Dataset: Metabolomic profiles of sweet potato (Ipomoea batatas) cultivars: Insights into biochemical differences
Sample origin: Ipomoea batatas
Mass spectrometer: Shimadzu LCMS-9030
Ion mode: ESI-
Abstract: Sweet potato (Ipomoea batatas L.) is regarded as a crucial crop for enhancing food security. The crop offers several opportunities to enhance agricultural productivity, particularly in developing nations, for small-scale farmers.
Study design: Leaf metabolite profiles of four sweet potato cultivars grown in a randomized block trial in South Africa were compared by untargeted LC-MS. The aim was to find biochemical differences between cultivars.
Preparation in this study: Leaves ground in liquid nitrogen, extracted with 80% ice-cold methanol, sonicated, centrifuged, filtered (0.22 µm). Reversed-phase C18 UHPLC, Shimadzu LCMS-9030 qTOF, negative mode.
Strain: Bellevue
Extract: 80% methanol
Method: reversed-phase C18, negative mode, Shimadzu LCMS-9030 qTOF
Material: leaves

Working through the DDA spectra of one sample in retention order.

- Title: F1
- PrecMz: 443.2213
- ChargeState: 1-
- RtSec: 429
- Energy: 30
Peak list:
m/z 275.202, Int. 100 C18H27O2-
m/z 167.012, Int. 25 C4H8O5P-
m/z 231.213, Int. 24
m/z 110.985, Int. 15 CH4O4P-
m/z 185.022, Int. 13 C4H10O6P-
m/z 257.192, Int. 6
m/z 203.184, Int. 4
ID: The ion is C22H36O7P-. Class: Glycerophospholipids. (p = 0.97)

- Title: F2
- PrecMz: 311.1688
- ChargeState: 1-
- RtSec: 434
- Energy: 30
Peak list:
m/z 183.012, Int. 100 C8H7O3S-
m/z 311.169, Int. 50 C17H27O3S- precursor
m/z 184.020, Int. 17 C8H8O3S-•
m/z 149.097, Int. 4
m/z 198.036, Int. 3
m/z 183.089, Int. 3
m/z 170.004, Int. 3
m/z 119.050, Int. 2
m/z 197.027, Int. 2
m/z 239.075, Int. 2
ID: C17H27O3S-; most likely C17H28O3S as [M-H]-. No structure assigned. Class: Benzene and substituted derivatives. (p = 0.99).
Possible structures for C17H28O3S [M-H]- (probability): 0.13 4-undecan-3-ylbenzenesulfonic acid, CCCCCCCCC(CC)c1ccc(S(=O)(=O)O)cc1; 0.11 4-undecan-6-ylbenzenesulfonic acid, CCCCCC(CCCCC)c1ccc(S(=O)(=O)O)cc1; 0.07 C11-LAS, CCCCCCC(CCCC)c1ccc(S(=O)(=O)O)cc1; 0.07 4-undecan-2-ylbenzenesulfonic acid, CCCCCCCCCC(C)c1ccc(S(=O)(=O)O)cc1; 0.62 not listed

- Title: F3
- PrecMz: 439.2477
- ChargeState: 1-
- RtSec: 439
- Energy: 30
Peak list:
m/z 271.228, Int. 100 C16H31O3-
m/z 185.022, Int. 72 C4H10O6P-
m/z 167.013, Int. 65
m/z 110.985, Int. 33 CH4O4P-
ID: The ion is C20H40O8P-. Another ion of the same compound would help confirm this. (p = 0.94)

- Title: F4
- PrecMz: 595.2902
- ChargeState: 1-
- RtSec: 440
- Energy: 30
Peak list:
m/z 279.233, Int. 100 C18H31O2-
m/z 152.996, Int. 81 C3H6O5P-
m/z 595.290, Int. 78 C27H48O12P- precursor
m/z 241.012, Int. 48 C6H10O8P-
m/z 315.049, Int. 35 C9H16O10P-
m/z 223.001, Int. 11 C6H8O7P-
m/z 279.334, Int. 5
m/z 333.060, Int. 5
m/z 415.226, Int. 5 C21H36O6P-
m/z 259.022, Int. 3
m/z 171.007, Int. 2
ID: Fragments are those of a lysophosphatidylinositol. Mass fits LPI 18:2, C27H49O12P, as [M-H]-.

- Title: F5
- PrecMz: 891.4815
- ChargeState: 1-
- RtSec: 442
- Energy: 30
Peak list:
m/z 445.237, Int. 100
m/z 277.218, Int. 58 C18H29O2-
m/z 445.354, Int. 3
m/z 445.379, Int. 3
m/z 277.314, Int. 2
ID: The ion is C44H77O14P2-. Class: Glycerophospholipids. Another ion of the same compound would help confirm this. (p = 0.96)

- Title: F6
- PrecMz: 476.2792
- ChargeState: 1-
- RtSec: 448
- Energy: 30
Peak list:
m/z 476.279, Int. 100 C23H43NO7P- precursor
m/z 171.006, Int. 78 C3H8O6P-
m/z 152.995, Int. 72 C3H6O5P-
m/z 402.241, Int. 24 C20H37NO5P-
m/z 171.087, Int. 2
m/z 171.142, Int. 2
ID: The ion is C23H43NO7P-. Class: Glycerophospholipids. (p = 0.99)

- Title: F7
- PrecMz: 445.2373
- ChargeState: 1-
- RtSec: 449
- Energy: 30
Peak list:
m/z 277.218, Int. 100 C18H29O2-
m/z 185.022, Int. 4
ID: C22H38O7P-; most likely C22H39O7P as [M-H]-. No structure assigned. Class: Glycerophospholipids. (p = 0.96).
Possible structures for C22H39O7P [M-H]- (probability): 0.13 CCC=CCC=CCC=CCCCCCCCC(=O)OCC(O)COP(=O)(O)OC (in silico); 0.04 CCC=CCC=CCC=CCCCCCCCC(=O)OC(CO)COP(=O)(O)OC (in silico); 0.83 not listed

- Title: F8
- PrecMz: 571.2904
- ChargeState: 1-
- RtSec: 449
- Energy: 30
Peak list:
m/z 152.995, Int. 100 C3H6O5P-
m/z 255.233, Int. 89 C16H31O2-
m/z 571.290, Int. 65 C25H48O12P- precursor
m/z 241.011, Int. 49 C6H10O8P-
m/z 315.047, Int. 32 C9H16O10P-
m/z 223.002, Int. 16
m/z 277.217, Int. 6
m/z 259.023, Int. 5 C6H12O9P-
ID: Lipid: LPI 16:0 (C25H49O12P, [M-H]-).

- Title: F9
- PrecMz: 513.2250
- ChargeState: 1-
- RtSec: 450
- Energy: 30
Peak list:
m/z 277.218, Int. 100 C18H29O2-
m/z 277.305, Int. 2
m/z 277.326, Int. 2
ID: C23H39NaO9P-; most likely C22H39O7P as [M-H+HCOONa]-. No structure assigned. Class: Glycerophospholipids. Another ion of the same compound would help confirm this. (p = 0.91)

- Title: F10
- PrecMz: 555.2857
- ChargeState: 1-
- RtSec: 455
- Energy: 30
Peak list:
m/z 555.286, Int. 100 C25H47O11S- precursor
m/z 225.007, Int. 14 C6H9O7S-
m/z 299.045, Int. 4 C9H15O9S-
m/z 164.986, Int. 3 C4H5O5S-
m/z 255.234, Int. 2
m/z 206.997, Int. 2 C6H7O6S-
m/z 152.986, Int. 2 C3H5O5S-
m/z 243.018, Int. 1 C6H11O8S-
m/z 148.991, Int. 1 C4H5O4S-
m/z 125.024, Int. 1 C6H5O3-
m/z 182.998, Int. 1
ID: The ion is C25H47O11S-. Class: Glycerolipids. (p = 0.99)

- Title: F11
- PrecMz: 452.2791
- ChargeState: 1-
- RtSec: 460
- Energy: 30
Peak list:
m/z 171.006, Int. 100 C3H8O6P-
m/z 452.280, Int. 79 C21H43NO7P- precursor
m/z 152.995, Int. 76 C3H6O5P-
m/z 378.244, Int. 22
ID: The ion is C21H43NO7P-. Class: Glycerophospholipids. (p = 1.00)

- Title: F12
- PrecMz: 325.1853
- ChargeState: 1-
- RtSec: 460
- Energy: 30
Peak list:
m/z 183.012, Int. 100 C8H7O3S-
m/z 325.185, Int. 74 C18H29O3S- precursor
m/z 184.020, Int. 7
m/z 183.090, Int. 3
m/z 119.050, Int. 3
m/z 170.004, Int. 3
m/z 197.028, Int. 3
ID: C18H29O3S-; most likely C18H30O3S as [M-H]-. No structure assigned. Class: Benzene and substituted derivatives. (p = 0.99).
Possible structures for C18H30O3S [M-H]- (probability): 0.24 4-dodecan-6-ylbenzenesulfonic acid, CCCCCCC(CCCCC)c1ccc(S(=O)(=O)O)cc1; 0.13 4-dodecan-3-ylbenzenesulfonic acid, CCCCCCCCCC(CC)c1ccc(S(=O)(=O)O)cc1; 0.11 4-dodecan-5-ylbenzenesulfonic acid, CCCCCCCC(CCCC)c1ccc(S(=O)(=O)O)cc1; 0.05 Dodecylbenzenesulfonic acid, CCCCCCCCCCCCc1ccc(S(=O)(=O)O)cc1; 0.04 4-dodecan-4-ylbenzenesulfonic acid, CCCCCCCCC(CCC)c1ccc(S(=O)(=O)O)cc1; 0.43 not listed

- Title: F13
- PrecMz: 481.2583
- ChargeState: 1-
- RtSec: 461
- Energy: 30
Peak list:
m/z 152.996, Int. 100 C3H6O5P-
m/z 245.043, Int. 93 C6H14O8P-
m/z 253.217, Int. 26 C16H29O2-
m/z 171.006, Int. 17 C3H8O6P-
m/z 227.033, Int. 8 C6H12O7P-
m/z 481.258, Int. 7 C22H42O9P- precursor
m/z 245.134, Int. 3
ID: Level 3: LPG 16:1 | C22H43O9P | [M-H]-.

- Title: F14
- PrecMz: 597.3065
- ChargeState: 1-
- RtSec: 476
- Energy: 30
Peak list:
m/z 281.249, Int. 100 C18H33O2-
m/z 597.306, Int. 98 C27H50O12P- precursor
m/z 241.012, Int. 72 C6H10O8P-
m/z 152.995, Int. 44 C3H6O5P-
m/z 315.049, Int. 31 C9H16O10P-
m/z 417.242, Int. 16 C21H38O6P-
m/z 447.253, Int. 9
m/z 223.004, Int. 5
ID: Level 3: LPI 18:1 | C27H51O12P | [M-H]-.

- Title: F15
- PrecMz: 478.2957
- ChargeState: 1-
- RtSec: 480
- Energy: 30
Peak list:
m/z 478.295, Int. 100 C23H45NO7P- precursor
m/z 171.006, Int. 95 C3H8O6P-
m/z 152.995, Int. 74 C3H6O5P-
m/z 404.258, Int. 34 C20H39NO5P-
m/z 447.253, Int. 7
ID: The ion is C23H45NO7P-. Class: Glycerophospholipids. (p = 0.98)

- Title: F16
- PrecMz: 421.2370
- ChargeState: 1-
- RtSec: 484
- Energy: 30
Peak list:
m/z 185.022, Int. 100 C4H10O6P-
m/z 110.985, Int. 43 CH4O4P-
m/z 152.996, Int. 9 C3H6O5P-
m/z 253.218, Int. 7 C16H29O2-
m/z 167.011, Int. 7 C4H8O5P-
ID: C20H38O7P-; most likely C20H39O7P as [M-H]-. No structure assigned. Class: Glycerophospholipids. (p = 0.92).
Possible structures for C20H39O7P [M-H]- (probability): 0.17 CCCCCCC=CCCCCCCCC(=O)OCC(O)COP(=O)(O)OC (in silico); 0.83 not listed

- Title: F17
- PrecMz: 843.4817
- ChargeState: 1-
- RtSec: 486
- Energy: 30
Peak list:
m/z 421.237, Int. 100 C27H33O4-
m/z 185.022, Int. 47 C4H10O6P-
m/z 253.218, Int. 33 C16H29O2-
m/z 167.010, Int. 3
ID: The ion is C40H77O14P2-. Class: Glycerophospholipids. Another ion of the same compound would help confirm this. (p = 0.91)

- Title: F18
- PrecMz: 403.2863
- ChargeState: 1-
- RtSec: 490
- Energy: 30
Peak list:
m/z 117.034, Int. 100 C8H5O-
m/z 403.287, Int. 52 C25H39O4- precursor
m/z 161.024, Int. 10 C9H5O3-
m/z 135.047, Int. 8
m/z 361.273, Int. 7
m/z 239.238, Int. 4
ID: C25H39O4-; most likely C25H40O4 as [M-H]-. No structure assigned. (p = 0.99).
Possible structures for C25H40O4 [M-H]- (probability): 0.12 bis(2-ethylhexyl) 2-phenylpropanedioate, CCCCC(CC)COC(=O)C(C(=O)OCC(CC)CCCC)c1ccccc1; 0.10 hexadecyl 3-(3,5-dihydroxyphenyl)prop-2-enoate, CCCCCCCCCCCCCCCCOC(=O)C=Cc1cc(O)cc(O)c1; 0.78 not listed

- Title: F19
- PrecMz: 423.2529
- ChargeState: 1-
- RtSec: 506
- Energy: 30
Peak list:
m/z 255.233, Int. 100 C16H31O2-
ID: C20H40O7P-; most likely C20H41O7P as [M-H]-. No structure assigned. Class: Glycerophospholipids. (p = 0.97).
Possible structures for C20H41O7P [M-H]- (probability): 0.46 CCCCCCCCCCCCCCCC(=O)OCC(O)COP(=O)(O)OC; 0.04 CCCCCCCCCCCCCCCC(=O)OC(CO)COP(=O)(O)OC (in silico); 0.50 not listed

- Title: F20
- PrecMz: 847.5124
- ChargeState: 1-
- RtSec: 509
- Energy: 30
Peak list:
m/z 423.253, Int. 100 C27H35O4-
m/z 255.233, Int. 65 C16H31O2-
ID: The ion is C40H81O14P2-. Class: Glycerophospholipids. Another ion of the same compound would help confirm this. (p = 0.95)

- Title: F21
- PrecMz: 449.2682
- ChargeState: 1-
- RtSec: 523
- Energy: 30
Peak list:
m/z 281.249, Int. 100 C18H33O2-
ID: C22H42O7P-; most likely C22H43O7P as [M-H]-. No structure assigned. Class: Glycerophospholipids. (p = 0.99).
Possible structures for C22H43O7P [M-H]- (probability): 0.47 CCCCCCCCC=CCCCCCCCC(=O)OCC(O)COP(=O)(O)OC; 0.17 CCCCCCCCC=CCCCCCCCC(=O)OC(CO)COP(=O)(O)OC; 0.04 (2-methoxy-3-phosphonooxypropyl) (Z)-octadec-9-enoate, CCCCCCCCC=CCCCCCCCC(=O)OCC(COP(=O)(O)O)OC; 0.32 not listed

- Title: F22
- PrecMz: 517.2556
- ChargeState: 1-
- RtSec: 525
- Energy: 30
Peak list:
m/z 281.249, Int. 100 C18H33O2-
m/z 185.022, Int. 2
ID: C23H43NaO9P-; most likely C22H43O7P as [M-H+HCOONa]-. No structure assigned. Class: Glycerophospholipids. Another ion of the same compound would help confirm this. (p = 0.93)

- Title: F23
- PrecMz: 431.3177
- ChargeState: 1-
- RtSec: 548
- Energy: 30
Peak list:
m/z 117.034, Int. 100 C8H5O-
m/z 431.317, Int. 86 C27H43O4- precursor
m/z 161.024, Int. 14 C9H5O3-
m/z 389.306, Int. 5 C25H41O3-
m/z 135.045, Int. 4 C8H7O2-
ID: C27H43O4-; most likely C27H44O4 as [M-H]-. No structure assigned. (p = 0.99)

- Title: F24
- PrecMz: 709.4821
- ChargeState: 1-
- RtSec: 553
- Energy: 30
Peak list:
m/z 279.233, Int. 100 C18H31O2-
m/z 709.487, Int. 6 C40H70O8P- precursor
m/z 447.252, Int. 6 C22H40O7P-
m/z 280.239, Int. 4
m/z 277.217, Int. 4 C18H29O2-
m/z 278.222, Int. 3
m/z 349.273, Int. 3
ID: [M-H]- of *OCC(COP(=O)(O)OC)O* with * = 2 chains, 36:4 in total, C40H71O8P; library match, given at the level the spectrum supports.

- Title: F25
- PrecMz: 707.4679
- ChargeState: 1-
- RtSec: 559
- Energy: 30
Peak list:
m/z 277.216, Int. 100 C18H29O2-
m/z 279.233, Int. 76 C18H31O2-
m/z 707.462, Int. 16 C40H68O8P- precursor
m/z 447.252, Int. 9 C22H40O7P-
m/z 445.234, Int. 5
m/z 167.012, Int. 3
m/z 110.986, Int. 2
ID: C40H68O8P-; most likely C40H69O8P as [M-H]-. No structure assigned. Class: Glycerophospholipids. (p = 0.98).
Possible structures for C40H69O8P [M-H]- (probability): 0.16 CCCCCC=CCC=CCC=CCCCCC(=O)OCC(COP(=O)(O)OC)OC(=O)CCCCCCCC=CCC=CCCCCC (in silico); 0.84 not listed
